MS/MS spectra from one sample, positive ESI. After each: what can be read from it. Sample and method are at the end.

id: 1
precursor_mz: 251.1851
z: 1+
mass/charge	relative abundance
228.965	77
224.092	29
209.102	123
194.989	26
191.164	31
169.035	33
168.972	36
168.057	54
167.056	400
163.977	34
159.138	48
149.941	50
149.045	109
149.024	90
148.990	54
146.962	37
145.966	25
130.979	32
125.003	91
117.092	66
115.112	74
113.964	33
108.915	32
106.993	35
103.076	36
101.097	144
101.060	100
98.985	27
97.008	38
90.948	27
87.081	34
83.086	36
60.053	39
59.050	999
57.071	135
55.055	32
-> C12H27O5+; most likely C12H26O5 as [M+H]+. No structure assigned. Retention time: 52.2 min. Energy setting: 30.
Annotated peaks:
- 57.071: C4H9+
- 59.050: C3H7O+
- 101.060: C5H9O2+
- 101.097: C6H13O+
- 115.112: C7H15O+
- 117.092: C6H13O2+
- 159.138: C9H19O2+ (C3H8O3 lost)

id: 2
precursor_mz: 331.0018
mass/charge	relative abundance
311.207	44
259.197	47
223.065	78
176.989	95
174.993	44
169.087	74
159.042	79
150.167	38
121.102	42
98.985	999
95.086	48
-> No annotation. Retention time: 45.8 min. Energy setting: 30.

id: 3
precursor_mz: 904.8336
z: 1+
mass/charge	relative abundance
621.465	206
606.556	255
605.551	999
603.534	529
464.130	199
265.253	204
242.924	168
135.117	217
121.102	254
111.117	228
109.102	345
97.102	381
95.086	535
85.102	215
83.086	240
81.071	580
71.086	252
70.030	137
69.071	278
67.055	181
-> Ion formula C57H110NO6+; adduct and structure open. Retention time: 48.6 min. Energy setting: 30.
Annotated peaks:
- 67.055: C5H7+
- 69.071: C5H9+
- 71.086: C5H11+
- 81.071: C6H9+
- 83.086: C6H11+
- 85.102: C6H13+
- 95.086: C7H11+
- 97.102: C7H13+
- 109.102: C8H13+
- 111.117: C8H15+
- 121.102: C9H13+
- 135.117: C10H15+
- 265.253: C18H33O+
- 605.551: C39H73O4+

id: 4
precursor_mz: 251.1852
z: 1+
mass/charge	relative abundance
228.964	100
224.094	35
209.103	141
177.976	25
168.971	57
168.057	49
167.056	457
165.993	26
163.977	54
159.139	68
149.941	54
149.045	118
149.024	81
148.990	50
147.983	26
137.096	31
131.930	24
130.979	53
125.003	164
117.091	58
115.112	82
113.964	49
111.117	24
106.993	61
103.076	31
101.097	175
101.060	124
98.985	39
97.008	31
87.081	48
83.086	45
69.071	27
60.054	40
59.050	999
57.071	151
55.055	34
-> C12H27O5+; most likely C12H26O5 as [M+H]+. No structure assigned. Retention time: 50.7 min. Energy setting: 30.
Annotated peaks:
- 57.071: C4H9+
- 59.050: C3H7O+
- 83.086: C6H11+
- 87.081: C5H11O+
- 101.060: C5H9O2+
- 101.097: C6H13O+
- 115.112: C7H15O+
- 117.091: C6H13O2+
- 159.139: C9H19O2+ (C3H8O3 lost)

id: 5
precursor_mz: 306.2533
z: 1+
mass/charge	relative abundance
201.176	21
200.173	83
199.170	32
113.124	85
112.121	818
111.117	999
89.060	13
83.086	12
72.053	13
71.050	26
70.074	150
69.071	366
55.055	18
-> No annotation. Retention time: 49.0 min. Energy setting: 30.

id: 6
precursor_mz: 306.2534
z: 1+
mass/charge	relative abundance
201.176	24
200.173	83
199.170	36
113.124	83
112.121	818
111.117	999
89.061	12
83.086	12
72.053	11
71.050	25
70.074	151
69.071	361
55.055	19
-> Not annotated. Retention time: 48.6 min. Energy setting: 30.

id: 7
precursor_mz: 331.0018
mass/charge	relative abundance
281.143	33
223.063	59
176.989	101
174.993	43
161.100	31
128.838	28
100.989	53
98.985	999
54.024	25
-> Unknown. Retention time: 51.3 min. Energy setting: 30.

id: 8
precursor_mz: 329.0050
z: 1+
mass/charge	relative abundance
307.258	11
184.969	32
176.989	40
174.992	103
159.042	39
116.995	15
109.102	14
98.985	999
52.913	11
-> No confident match or formula. Retention time: 51.9 min. Energy setting: 30.

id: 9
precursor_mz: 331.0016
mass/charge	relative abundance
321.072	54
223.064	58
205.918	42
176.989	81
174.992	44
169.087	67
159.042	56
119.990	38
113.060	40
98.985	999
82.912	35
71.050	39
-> Unassigned. Retention time: 46.1 min. Energy setting: 30.

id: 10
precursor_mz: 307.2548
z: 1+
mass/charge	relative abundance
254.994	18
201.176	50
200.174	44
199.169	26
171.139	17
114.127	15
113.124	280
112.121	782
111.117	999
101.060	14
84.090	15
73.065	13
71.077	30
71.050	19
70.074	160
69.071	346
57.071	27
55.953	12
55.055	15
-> No confident match or formula. Retention time: 50.5 min. Energy setting: 30.

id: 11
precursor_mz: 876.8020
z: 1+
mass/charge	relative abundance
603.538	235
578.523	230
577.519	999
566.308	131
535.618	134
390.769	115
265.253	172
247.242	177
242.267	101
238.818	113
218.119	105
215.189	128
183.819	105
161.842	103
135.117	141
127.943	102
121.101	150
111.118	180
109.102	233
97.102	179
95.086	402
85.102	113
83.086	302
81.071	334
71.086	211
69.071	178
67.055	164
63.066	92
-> Level 3: TG 52:2 | C55H102O6 | [M+NH4]+. Retention time: 47.7 min. Energy setting: 30.
Annotated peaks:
- 67.055: C5H7+
- 69.071: C5H9+
- 71.086: C5H11+
- 81.071: C6H9+
- 83.086: C6H11+
- 85.102: C6H13+
- 95.086: C7H11+
- 97.102: C7H13+
- 109.102: C8H13+
- 111.118: C8H15+
- 121.101: C9H13+
- 135.117: C10H15+
- 218.119: C13H16NO2+
- 247.242: C18H31+
- 265.253: C18H33O+
- 535.618: C38H79+
- 603.538: C39H71O4+

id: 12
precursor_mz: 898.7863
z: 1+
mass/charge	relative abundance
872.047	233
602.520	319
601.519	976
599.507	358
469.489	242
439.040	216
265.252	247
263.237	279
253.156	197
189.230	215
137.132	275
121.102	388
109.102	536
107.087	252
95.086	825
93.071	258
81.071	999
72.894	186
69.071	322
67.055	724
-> [M+NH4]+ of TG 54:5, C57H100O6 (rule-based lipid annotation). Retention time: 46.4 min. Energy setting: 30.
Annotated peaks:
- 67.055: C5H7+
- 69.071: C5H9+
- 81.071: C6H9+
- 93.071: C7H9+
- 95.086: C7H11+
- 107.087: C8H11+
- 109.102: C8H13+
- 121.102: C9H13+
- 137.132: C10H17+
- 263.237: C18H31O+
- 601.519: C39H69O4+

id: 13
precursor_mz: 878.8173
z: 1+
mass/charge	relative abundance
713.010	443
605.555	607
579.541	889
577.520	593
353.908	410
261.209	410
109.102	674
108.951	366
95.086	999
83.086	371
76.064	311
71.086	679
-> Ion formula C55H108NO6+; adduct and structure open. Retention time: 48.6 min. Energy setting: 30.
Annotated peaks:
- 71.086: C5H11+
- 83.086: C6H11+
- 95.086: C7H11+
- 109.102: C8H13+
- 261.209: C17H27NO+•
- 577.520: C37H69O4+

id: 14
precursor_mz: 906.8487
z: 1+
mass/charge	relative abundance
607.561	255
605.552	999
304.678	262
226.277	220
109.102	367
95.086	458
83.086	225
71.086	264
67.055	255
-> C57H112NO6+; most likely C57H108O6 as [M+NH4]+. No structure assigned. Retention time: 49.4 min. Energy setting: 30.
Annotated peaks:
- 67.055: C5H7+
- 71.086: C5H11+
- 83.086: C6H11+
- 95.086: C7H11+
- 109.102: C8H13+
- 605.552: C39H73O4+

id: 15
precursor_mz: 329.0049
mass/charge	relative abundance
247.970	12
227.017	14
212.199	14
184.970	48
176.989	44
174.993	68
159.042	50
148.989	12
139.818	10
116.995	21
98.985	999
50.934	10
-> Not annotated. Retention time: 45.8 min. Energy setting: 30.

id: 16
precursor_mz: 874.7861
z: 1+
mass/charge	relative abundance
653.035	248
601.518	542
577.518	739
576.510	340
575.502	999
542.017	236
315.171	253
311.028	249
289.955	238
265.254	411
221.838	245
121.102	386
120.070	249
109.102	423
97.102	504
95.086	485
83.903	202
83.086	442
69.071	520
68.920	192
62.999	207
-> triacylglycerol; TG 52:3; C55H100O6; [M+NH4]+. Only the total of carbons and double bonds is known. Retention time: 47.0 min. Energy setting: 30.
Annotated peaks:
- 69.071: C5H9+
- 83.086: C6H11+
- 95.086: C7H11+
- 97.102: C7H13+
- 109.102: C8H13+
- 121.102: C9H13+
- 265.254: C18H33O+

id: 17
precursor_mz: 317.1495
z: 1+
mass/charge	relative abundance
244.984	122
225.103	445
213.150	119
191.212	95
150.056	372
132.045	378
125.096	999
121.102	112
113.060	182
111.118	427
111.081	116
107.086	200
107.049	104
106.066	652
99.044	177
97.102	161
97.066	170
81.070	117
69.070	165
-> C17H21N2O4+ fits the precursor and fragments; [M+H]+ of C17H20N2O4. Structure not assigned. Retention time: 46.3 min. Energy setting: 30.
Annotated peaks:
- 69.070: C5H9+
- 81.070: C6H9+
- 97.066: C6H9O+
- 97.102: C7H13+
- 99.044: C5H7O2+
- 106.066: C7H8N+
- 107.049: C7H7O+
- 107.086: C8H11+
- 111.081: C7H11O+
- 111.118: C8H15+
- 113.060: C6H9O2+
- 121.102: C9H13+
- 125.096: C8H13O+
- 132.045: C8H6NO+
- 150.056: C8H8NO2+
- 225.103: C14H13N2O+ (C3H8O3 lost)

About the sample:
Organism listed for the study: Reticulitermes speratus
Acquired on: Q Exactive
Run details: isolate: KF_MT552; tissue: King food; organism: Reticulitermes speratus
Repository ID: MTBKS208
